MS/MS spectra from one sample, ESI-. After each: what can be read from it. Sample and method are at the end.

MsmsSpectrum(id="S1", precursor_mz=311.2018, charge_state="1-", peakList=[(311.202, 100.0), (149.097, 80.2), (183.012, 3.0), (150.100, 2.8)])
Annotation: Likely formula C21H28O2 ([M-H]-, ion C21H27O2-). Estimated probability 1.00. Eluted at 829 s. Collision energy 30.
Peak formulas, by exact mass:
311.202 C21H27O2- (precursor)
149.097 C10H13O-
Chance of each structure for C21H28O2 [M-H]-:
4-tert-butyl-2-[(5-tert-butyl-2-hydroxyphenyl)methyl]phenol, CC(C)(C)c1ccc(O)c(Cc2cc(C(C)(C)C)ccc2O)c1, p=13%
Cc1ccc(C(C)C)c(O)c1Cc1c(C)ccc(C(C)C)c1O, p=9%
2-tert-butyl-6-[(3-tert-butyl-2-hydroxyphenyl)methyl]phenol, CC(C)(C)c1cccc(Cc2cccc(C(C)(C)C)c2O)c1O, p=5%
4-butan-2-yl-2-[(5-butan-2-yl-2-hydroxyphenyl)methyl]phenol, CCC(C)c1ccc(O)c(Cc2cc(C(C)CC)ccc2O)c1, p=4%
Cc1cc(Cc2cc(C)c(C(C)C)cc2O)c(O)cc1C(C)C, p=3%
none of these, p=66%

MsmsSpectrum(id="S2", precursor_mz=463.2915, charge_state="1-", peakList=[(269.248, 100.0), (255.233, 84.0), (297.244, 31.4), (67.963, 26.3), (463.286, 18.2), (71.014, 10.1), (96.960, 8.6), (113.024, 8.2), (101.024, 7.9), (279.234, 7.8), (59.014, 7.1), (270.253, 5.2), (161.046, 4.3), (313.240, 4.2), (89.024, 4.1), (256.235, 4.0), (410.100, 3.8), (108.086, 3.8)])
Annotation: Likely formula C22H42O7 ([M+HCOO]-, ion C23H43O9-). Estimated probability 0.94. Eluted at 839 s. Collision energy 30.
Peak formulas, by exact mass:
463.286 C23H43O9- (precursor)
297.244 C18H33O3-
279.234 C18H31O2-
269.248 C17H33O2-
255.233 C16H31O2-
161.046 C6H9O5-
113.024 C5H5O3-
101.024 C4H5O3-
89.024 C3H5O3-
71.014 C3H3O2-
59.014 C2H3O2-
Chance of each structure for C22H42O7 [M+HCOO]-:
CCCCCCCCCCCCCCCC(=O)OCC1OC(O)C(O)C(O)C1O, p=15%
3,4,5-trihydroxy-6-(hydroxymethyl)oxan-2-yl hexadecanoate, CCCCCCCCCCCCCCCC(=O)OC1OC(CO)C(O)C(O)C1O, p=14%
none of these, p=71%

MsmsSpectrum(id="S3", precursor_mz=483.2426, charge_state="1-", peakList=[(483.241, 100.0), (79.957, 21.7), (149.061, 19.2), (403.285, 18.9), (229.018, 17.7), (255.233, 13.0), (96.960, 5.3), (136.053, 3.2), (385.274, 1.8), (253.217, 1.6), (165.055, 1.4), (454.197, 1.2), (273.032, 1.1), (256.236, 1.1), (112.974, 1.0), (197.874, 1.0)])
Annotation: Likely formula C25H40O7S ([M-H]-, ion C25H39O7S-). Estimated probability 0.89. Eluted at 837 s. Collision energy 30.
Peak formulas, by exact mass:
483.241 C25H39O7S- (precursor)
403.285 C25H39O4-
385.274 C25H37O3-
255.233 C16H31O2-
253.217 C16H29O2-
229.018 C9H9O5S-
165.055 C9H9O3-
149.061 C9H9O2-
136.053 C8H8O2-•
96.960 HO4S-
Chance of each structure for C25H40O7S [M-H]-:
Cc1c(OS(=O)(=O)O)cc2c(c1C)OC(C)(CCCC(C)CCCC(C)CCC(=O)O)CC2 (in silico), p=13%
none of these, p=87%

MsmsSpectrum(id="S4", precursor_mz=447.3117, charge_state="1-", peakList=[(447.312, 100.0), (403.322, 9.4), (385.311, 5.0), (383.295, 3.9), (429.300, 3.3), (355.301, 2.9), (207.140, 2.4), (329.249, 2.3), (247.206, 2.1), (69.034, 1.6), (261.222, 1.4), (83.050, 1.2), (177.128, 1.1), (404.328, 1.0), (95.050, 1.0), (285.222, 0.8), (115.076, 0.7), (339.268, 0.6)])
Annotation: The ion is C27H43O5-. May be an in-source fragment. Estimated probability 1.00. Eluted at 792 s. Collision energy 30.
Peak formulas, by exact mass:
447.312 C27H43O5- (precursor)
429.300 C27H41O4-
403.322 C26H43O3-
385.311 C26H41O2-
383.295 C26H39O2-
355.301 C25H39O-
329.249 C22H33O2-
285.222 C20H29O-
261.222 C18H29O-
247.206 C17H27O-
207.140 C13H19O2-
177.128 C12H17O-
115.076 C6H11O2-
95.050 C6H7O-
83.050 C5H7O-
69.034 C4H5O-

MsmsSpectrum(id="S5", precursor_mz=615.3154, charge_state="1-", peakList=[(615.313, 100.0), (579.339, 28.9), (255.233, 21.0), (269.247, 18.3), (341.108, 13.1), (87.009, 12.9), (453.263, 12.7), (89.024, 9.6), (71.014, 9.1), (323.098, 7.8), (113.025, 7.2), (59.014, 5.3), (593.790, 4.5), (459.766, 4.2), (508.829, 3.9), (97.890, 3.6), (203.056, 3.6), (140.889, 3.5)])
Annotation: Likely formula C28H52O12 ([M+Cl]-, ion C28H52ClO12-). This ion alone may not settle the call. Estimated probability 0.92. Eluted at 809 s. Collision energy 30.
Peak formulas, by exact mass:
615.313 C28H52ClO12- (precursor)
579.339 C28H51O12-
453.263 C22H42ClO7-
341.108 C12H21O11-
323.098 C12H19O10-
255.233 C16H31O2-
203.056 C8H11O6-
113.025 C5H5O3-
89.024 C3H5O3-
87.009 C3H3O3-
71.014 C3H3O2-
59.014 C2H3O2-

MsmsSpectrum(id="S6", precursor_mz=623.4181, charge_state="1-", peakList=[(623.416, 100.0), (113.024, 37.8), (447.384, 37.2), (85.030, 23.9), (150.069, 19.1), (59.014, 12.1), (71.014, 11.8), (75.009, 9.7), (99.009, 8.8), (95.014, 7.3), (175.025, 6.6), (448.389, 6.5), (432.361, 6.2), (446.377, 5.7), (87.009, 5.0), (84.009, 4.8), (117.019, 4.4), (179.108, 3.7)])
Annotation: Likely formula C35H60O9 ([M-H]-, ion C35H59O9-). Estimated probability 0.99. Eluted at 866 s. Collision energy 30.
Peak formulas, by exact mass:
623.416 C35H59O9- (precursor)
447.384 C29H51O3-
446.377 C29H50O3-•
432.361 C28H48O3-•
179.108 C11H15O2-
175.025 C6H7O6-
150.069 C9H10O2-•
117.019 C4H5O4-
113.024 C5H5O3-
99.009 C4H3O3-
95.014 C5H3O2-
87.009 C3H3O3-
85.030 C4H5O2-
75.009 C2H3O3-
71.014 C3H3O2-
59.014 C2H3O2-

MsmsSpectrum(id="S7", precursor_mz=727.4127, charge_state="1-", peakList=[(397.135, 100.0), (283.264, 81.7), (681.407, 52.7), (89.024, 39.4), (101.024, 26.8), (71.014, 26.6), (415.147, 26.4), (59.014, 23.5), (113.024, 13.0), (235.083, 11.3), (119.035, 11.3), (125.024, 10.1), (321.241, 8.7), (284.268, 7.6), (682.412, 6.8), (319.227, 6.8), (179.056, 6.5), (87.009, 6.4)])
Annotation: The ion is C34H63O16-. Estimated probability 0.96. Eluted at 837 s. Collision energy 30.
Peak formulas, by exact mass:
681.407 C33H61O14-
397.135 C15H25O12-
283.264 C18H35O2-
235.083 C9H15O7-
179.056 C6H11O6-
125.024 C6H5O3-
119.035 C4H7O4-
113.024 C5H5O3-
101.024 C4H5O3-
89.024 C3H5O3-
87.009 C3H3O3-
71.014 C3H3O2-
59.014 C2H3O2-

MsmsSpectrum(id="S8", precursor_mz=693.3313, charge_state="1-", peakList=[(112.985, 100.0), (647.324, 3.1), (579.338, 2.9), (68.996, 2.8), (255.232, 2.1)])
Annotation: Likely formula C28H52O12 ([M+CF3COO]-, ion C30H52F3O14-). This ion alone may not settle the call. Estimated probability 0.92. Eluted at 807 s. Collision energy 30.
Peak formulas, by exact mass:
112.985 C2F3O2-

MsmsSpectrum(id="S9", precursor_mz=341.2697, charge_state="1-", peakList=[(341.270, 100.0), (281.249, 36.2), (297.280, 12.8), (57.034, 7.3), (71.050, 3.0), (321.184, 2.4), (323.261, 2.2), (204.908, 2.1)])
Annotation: The ion is C20H37O4-. Estimated probability 0.98. Eluted at 806 s. Collision energy 30.
Peak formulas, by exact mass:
341.270 C20H37O4- (precursor)
297.280 C19H37O2-
281.249 C18H33O2-
71.050 C4H7O-
57.034 C3H5O-

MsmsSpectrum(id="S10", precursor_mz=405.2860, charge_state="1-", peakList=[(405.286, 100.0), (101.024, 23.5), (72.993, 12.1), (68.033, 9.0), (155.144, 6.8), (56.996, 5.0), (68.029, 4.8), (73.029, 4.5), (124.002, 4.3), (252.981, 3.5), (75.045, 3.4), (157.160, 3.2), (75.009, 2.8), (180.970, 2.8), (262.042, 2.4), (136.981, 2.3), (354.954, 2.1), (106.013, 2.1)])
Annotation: Likely formula C21H42O7 ([M-H]-, ion C21H41O7-). Class: Carboxylic acids and derivatives. Estimated probability 0.95. Eluted at 832 s. Collision energy 30.
Peak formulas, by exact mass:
405.286 C21H41O7- (precursor)
157.160 C10H21O-
155.144 C10H19O-
101.024 C4H5O3-
75.045 C3H7O2-
75.009 C2H3O3-
73.029 C3H5O2-
72.993 C2HO3-
Chance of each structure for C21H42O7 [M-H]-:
CCCCCCCCCCCOCCOCCOCCOCCOCC(=O)O, p=25%
CCCCCCCCCCOCCCOCCOCCOCCOCC(=O)O (in silico), p=13%
none of these, p=62%

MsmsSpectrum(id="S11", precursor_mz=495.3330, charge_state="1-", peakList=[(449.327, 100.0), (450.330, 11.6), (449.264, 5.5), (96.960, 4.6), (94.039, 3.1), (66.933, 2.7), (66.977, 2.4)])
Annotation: The ion is C28H47O7-. Estimated probability 0.97. Eluted at 791 s. Collision energy 30.
Peak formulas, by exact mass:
449.327 C27H45O5-

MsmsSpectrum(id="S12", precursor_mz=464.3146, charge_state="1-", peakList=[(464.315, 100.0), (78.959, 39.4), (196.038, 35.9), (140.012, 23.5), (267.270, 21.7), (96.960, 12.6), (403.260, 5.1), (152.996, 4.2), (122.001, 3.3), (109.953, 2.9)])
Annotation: The ion is C23H47NO6P-. Estimated probability 1.00. Eluted at 857 s. Collision energy 30.
Peak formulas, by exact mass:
464.315 C23H47NO6P- (precursor)
267.270 C18H35O-
196.038 C5H11NO5P-
152.996 C3H6O5P-
140.012 C2H7NO4P-
122.001 C2H5NO3P-
78.959 O3P-

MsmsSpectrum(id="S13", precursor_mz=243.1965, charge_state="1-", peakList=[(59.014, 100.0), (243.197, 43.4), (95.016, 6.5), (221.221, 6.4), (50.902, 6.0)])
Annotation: Likely formula C14H28O3 ([M-H]-, ion C14H27O3-). Estimated probability 0.98. Eluted at 811 s. Collision energy 30.
Peak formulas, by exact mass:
243.197 C14H27O3- (precursor)
59.014 C2H3O2-
Chance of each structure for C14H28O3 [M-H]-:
hydroxytetradecanoate, CCCCCCCCCCCC(O)CC(=O)O, p=41%
none of these, p=59%

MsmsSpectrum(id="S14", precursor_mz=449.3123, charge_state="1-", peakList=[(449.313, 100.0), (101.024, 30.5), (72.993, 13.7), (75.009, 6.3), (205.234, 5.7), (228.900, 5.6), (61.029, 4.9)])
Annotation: Formula only (level 4): ion C23H45O8-; adduct uncertain. Eluted at 832 s. Collision energy 30.
Peak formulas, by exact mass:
449.313 C23H45O8- (precursor)
101.024 C4H5O3-
75.009 C2H3O3-
72.993 C2HO3-
61.029 C2H5O2-

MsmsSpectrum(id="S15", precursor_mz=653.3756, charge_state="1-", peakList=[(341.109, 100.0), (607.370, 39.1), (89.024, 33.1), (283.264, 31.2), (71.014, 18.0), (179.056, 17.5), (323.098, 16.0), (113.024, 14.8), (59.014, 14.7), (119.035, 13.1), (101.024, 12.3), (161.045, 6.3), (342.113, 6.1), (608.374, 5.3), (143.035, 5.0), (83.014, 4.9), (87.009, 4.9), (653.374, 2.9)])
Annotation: The ion is C31H57O14-. Estimated probability 1.00. Eluted at 830 s. Collision energy 30.
Peak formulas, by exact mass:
653.374 C31H57O14- (precursor)
607.370 C30H55O12-
341.109 C12H21O11-
323.098 C12H19O10-
283.264 C18H35O2-
179.056 C6H11O6-
161.045 C6H9O5-
143.035 C6H7O4-
119.035 C4H7O4-
113.024 C5H5O3-
101.024 C4H5O3-
89.024 C3H5O3-
87.009 C3H3O3-
83.014 C4H3O2-
71.014 C3H3O2-
59.014 C2H3O2-

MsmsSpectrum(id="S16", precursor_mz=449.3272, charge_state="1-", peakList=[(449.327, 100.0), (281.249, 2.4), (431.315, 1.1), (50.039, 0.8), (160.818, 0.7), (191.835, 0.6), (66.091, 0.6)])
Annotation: Likely formula C27H46O5 ([M-H]-, ion C27H45O5-). Class: Steroids and steroid derivatives. Estimated probability 0.95. Eluted at 791 s. Collision energy 30.
Peak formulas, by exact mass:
449.327 C27H45O5- (precursor)
431.315 C27H43O4-
281.249 C18H33O2-
Chance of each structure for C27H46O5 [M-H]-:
1beta,3alpha,7alpha-trihydroxy-5beta-cholestan-26-oic acid, CC(CCCC(C)C1CCC2C3C(O)CC4CC(O)CC(O)C4(C)C3CCC12C)C(=O)O, p=7%
CC(CCCC(C)C1CCC2C3C(O)C(O)C4CC(O)CCC4(C)C3CCC12C)C(=O)O, p=5%
CC(CCCC(C)C1CC(O)C2C3C(O)CC4CC(O)CCC4(C)C3CCC12C)C(=O)O, p=4%
CCC1C(O)C2C(CC(O)C3(C)C(C(C)CC(C)C(=O)O)CCC23)C2(C)CCC(O)CC12, p=4%
trihydroxycholestanoic acid, CC(CCCC(C)C1CCC2C3C(O)CC4CC(O)CCC4(C)C3CC(O)C12C)C(=O)O, p=3%
none of these, p=77%

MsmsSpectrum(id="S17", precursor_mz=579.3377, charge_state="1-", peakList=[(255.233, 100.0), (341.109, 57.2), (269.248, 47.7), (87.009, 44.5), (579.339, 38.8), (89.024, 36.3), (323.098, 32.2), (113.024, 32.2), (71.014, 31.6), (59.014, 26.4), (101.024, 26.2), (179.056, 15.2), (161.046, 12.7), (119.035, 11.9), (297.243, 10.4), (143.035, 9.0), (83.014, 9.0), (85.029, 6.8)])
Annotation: The ion is C28H51O12-. Estimated probability 1.00. Eluted at 808 s. Collision energy 30.
Peak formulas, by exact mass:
579.339 C28H51O12- (precursor)
341.109 C12H21O11-
323.098 C12H19O10-
297.243 C18H33O3-
269.248 C17H33O2-
255.233 C16H31O2-
179.056 C6H11O6-
161.046 C6H9O5-
143.035 C6H7O4-
119.035 C4H7O4-
113.024 C5H5O3-
101.024 C4H5O3-
89.024 C3H5O3-
87.009 C3H3O3-
85.029 C4H5O2-
83.014 C4H3O2-
71.014 C3H3O2-
59.014 C2H3O2-

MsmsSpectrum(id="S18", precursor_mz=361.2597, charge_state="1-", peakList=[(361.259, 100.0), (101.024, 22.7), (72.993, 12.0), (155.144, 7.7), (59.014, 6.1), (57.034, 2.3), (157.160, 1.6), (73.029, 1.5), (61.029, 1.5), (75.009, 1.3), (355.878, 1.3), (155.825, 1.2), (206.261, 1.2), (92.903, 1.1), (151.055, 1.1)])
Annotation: Likely formula C19H38O6 ([M-H]-, ion C19H37O6-). Estimated probability 0.99. Eluted at 831 s. Collision energy 30.
Peak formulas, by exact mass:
361.259 C19H37O6- (precursor)
157.160 C10H21O-
155.144 C10H19O-
101.024 C4H5O3-
75.009 C2H3O3-
73.029 C3H5O2-
72.993 C2HO3-
61.029 C2H5O2-
59.014 C2H3O2-
57.034 C3H5O-
Chance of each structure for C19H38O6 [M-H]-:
2-[2-[2-(2-undecoxyethoxy)ethoxy]ethoxy]acetic acid, CCCCCCCCCCCOCCOCCOCCOCC(=O)O, p=15%
CCCCCCCCCCOCCCOCCOCCOCC(=O)O (in silico), p=14%
none of these, p=71%

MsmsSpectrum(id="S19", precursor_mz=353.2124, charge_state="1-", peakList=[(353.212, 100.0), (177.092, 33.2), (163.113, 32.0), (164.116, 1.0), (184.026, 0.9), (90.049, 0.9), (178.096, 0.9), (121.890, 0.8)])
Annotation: Likely formula C23H30O3 ([M-H]-, ion C23H29O3-). Estimated probability 1.00. Eluted at 835 s. Collision energy 30.
Peak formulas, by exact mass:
353.212 C23H29O3- (precursor)
177.092 C11H13O2-
163.113 C11H15O-
Chance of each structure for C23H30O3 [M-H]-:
Cc1cc(Cc2cc(C)cc(C(C)(C)C=O)c2O)c(O)c(C(C)(C)C)c1 (in silico), p=10%
Cc1cc(C(C)(C)C)cc(Cc2cc(C(C)(C)C)cc(C=O)c2O)c1O, p=9%
Cc1cc(Cc2cc(C=O)cc(C(C)(C)C)c2O)c(O)c(C(C)(C)C)c1 (in silico), p=4%
bis(3-tert-butyl-2-hydroxy-5-methylphenyl)methanone, Cc1cc(C(=O)c2cc(C)cc(C(C)(C)C)c2O)c(O)c(C(C)(C)C)c1, p=3%
none of these, p=74%

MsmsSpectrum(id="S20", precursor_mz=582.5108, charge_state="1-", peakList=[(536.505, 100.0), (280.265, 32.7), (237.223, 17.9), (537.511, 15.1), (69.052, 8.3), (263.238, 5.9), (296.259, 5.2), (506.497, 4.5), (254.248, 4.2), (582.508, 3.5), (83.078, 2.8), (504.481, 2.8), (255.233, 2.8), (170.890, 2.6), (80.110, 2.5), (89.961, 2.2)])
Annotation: The ion is C35H68NO5-. Class: Sphingolipids. Estimated probability 1.00. Eluted at 870 s. Collision energy 30.
Peak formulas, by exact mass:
582.508 C35H68NO5- (precursor)
536.505 C34H66NO3-
296.259 C18H34NO2-
280.265 C18H34NO-
263.238 C18H31O-
254.248 C16H32NO-
237.223 C16H29O-

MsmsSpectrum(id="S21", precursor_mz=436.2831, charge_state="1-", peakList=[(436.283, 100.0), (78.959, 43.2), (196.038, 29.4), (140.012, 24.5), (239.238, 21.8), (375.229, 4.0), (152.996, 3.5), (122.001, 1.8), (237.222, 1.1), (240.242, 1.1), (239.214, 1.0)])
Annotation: The ion is C21H43NO6P-. Estimated probability 1.00. Eluted at 810 s. Collision energy 30.
Peak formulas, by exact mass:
436.283 C21H43NO6P- (precursor)
375.229 C19H36O5P-
239.238 C16H31O-
196.038 C5H11NO5P-
152.996 C3H6O5P-
140.012 C2H7NO4P-
122.001 C2H5NO3P-
78.959 O3P-

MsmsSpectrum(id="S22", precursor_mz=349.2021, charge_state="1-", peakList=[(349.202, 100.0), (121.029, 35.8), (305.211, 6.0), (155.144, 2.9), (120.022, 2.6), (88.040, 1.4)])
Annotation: Likely formula C20H30O5 ([M-H]-, ion C20H29O5-). Estimated probability 0.80. Eluted at 849 s. Collision energy 30.
Peak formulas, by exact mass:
349.202 C20H29O5- (precursor)
305.211 C19H29O3-
155.144 C10H19O-
121.029 C7H5O2-
Chance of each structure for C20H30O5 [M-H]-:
CCCCCCCCCCOCCOC(=O)c1ccc(C(=O)O)cc1 (in silico), p=14%
none of these, p=86%

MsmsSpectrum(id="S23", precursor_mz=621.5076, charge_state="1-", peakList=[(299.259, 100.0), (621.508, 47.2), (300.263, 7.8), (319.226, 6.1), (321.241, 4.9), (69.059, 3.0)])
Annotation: The ion is C36H70NaO6-. This ion alone may not settle the call. Estimated probability 0.97. Eluted at 836 s. Collision energy 30.
Peak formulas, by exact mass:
621.508 C36H70NaO6- (precursor)
321.241 C18H34NaO3-
319.226 C18H32NaO3-
299.259 C18H35O3-

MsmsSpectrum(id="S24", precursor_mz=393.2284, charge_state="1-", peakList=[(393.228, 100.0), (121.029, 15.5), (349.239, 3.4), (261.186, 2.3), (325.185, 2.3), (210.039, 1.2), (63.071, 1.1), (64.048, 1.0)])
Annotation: Likely formula C22H34O6 ([M-H]-, ion C22H33O6-). Estimated probability 0.98. Eluted at 845 s. Collision energy 30.
Peak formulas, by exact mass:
393.228 C22H33O6- (precursor)
349.239 C21H33O4-
261.186 C17H25O2-
121.029 C7H5O2-

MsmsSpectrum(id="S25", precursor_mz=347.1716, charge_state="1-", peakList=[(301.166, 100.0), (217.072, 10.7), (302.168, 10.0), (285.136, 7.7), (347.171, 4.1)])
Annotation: Formula only (level 4): ion C16H27O8-; adduct uncertain. Eluted at 831 s. Collision energy 30.
Peak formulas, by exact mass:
347.171 C16H27O8- (precursor)
301.166 C15H25O6-
217.072 C9H13O6-

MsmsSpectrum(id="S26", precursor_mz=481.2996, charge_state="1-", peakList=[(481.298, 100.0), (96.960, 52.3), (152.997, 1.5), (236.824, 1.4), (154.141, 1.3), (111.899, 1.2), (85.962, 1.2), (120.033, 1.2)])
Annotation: Likely formula C27H46O5S ([M-H]-, ion C27H45O5S-). Class: Steroids and steroid derivatives. Estimated probability 0.96. Eluted at 814 s. Collision energy 30.
Peak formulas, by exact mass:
481.298 C27H45O5S- (precursor)
96.960 HO4S-
Chance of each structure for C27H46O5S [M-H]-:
larsucosterol, CC(CCCC(C)(C)O)C1CCC2C3CC=C4CC(OS(=O)(=O)O)CCC4(C)C3CCC12C, p=44%
hydroxycholesterol 3-sulfate, CC(C)C(O)CCC(C)C1CCC2C3CC=C4CC(OS(=O)(=O)O)CCC4(C)C3CCC12C, p=8%
hydroxycholesterol 24-sulfate, CC(C)C(CCC(C)C1CCC2C3CC=C4CC(O)CCC4(C)C3CCC12C)OS(=O)(=O)O, p=7%
26-hydroxycholesterol 3-sulfate, CC(CO)CCCC(C)C1CCC2C3CC=C4CC(OS(=O)(=O)O)CCC4(C)C3CCC12C, p=4%
CC(C)CCCC(C)C1CCC2C3CC4OC45CC(OS(=O)(=O)O)CCC5(C)C3CCC12C, p=4%
none of these, p=33%

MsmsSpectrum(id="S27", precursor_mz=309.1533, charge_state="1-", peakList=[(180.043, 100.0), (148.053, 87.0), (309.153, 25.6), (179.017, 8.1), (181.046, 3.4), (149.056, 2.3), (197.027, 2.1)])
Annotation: Unknown. Eluted at 793 s. Collision energy 30.

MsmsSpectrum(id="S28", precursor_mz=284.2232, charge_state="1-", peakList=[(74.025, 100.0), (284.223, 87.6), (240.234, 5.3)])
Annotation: [M-H]- of C16H31NO3: Gly-C14:0, CCCCCCCCCCCCCC(=O)NCC(=O)O, or an isomer much like it. Class: Carboxylic acids and derivatives. Estimated probability 0.97. Eluted at 818 s. Collision energy 30.
Peak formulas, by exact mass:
284.223 C16H30NO3- (precursor)
240.234 C15H30NO-
74.025 C2H4NO2-
Chance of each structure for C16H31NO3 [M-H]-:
Gly-C14:0, CCCCCCCCCCCCCC(=O)NCC(=O)O, p=97%
none of these, p=3%

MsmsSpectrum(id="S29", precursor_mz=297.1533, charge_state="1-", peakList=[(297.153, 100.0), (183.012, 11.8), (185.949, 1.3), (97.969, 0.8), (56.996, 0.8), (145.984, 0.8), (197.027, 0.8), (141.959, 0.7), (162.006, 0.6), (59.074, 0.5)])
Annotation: Likely formula C16H26O3S ([M-H]-, ion C16H25O3S-). Estimated probability 0.97. Eluted at 793 s. Collision energy 30.
Peak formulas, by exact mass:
297.153 C16H25O3S- (precursor)
197.027 C9H9O3S-
183.012 C8H7O3S-
Chance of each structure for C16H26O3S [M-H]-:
4-decan-5-ylbenzenesulfonic acid, CCCCCC(CCCC)c1ccc(S(=O)(=O)O)cc1, p=10%
none of these, p=90%

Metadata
Mass spectrometer: Thermo Scientific Q Exactive Plus
Repository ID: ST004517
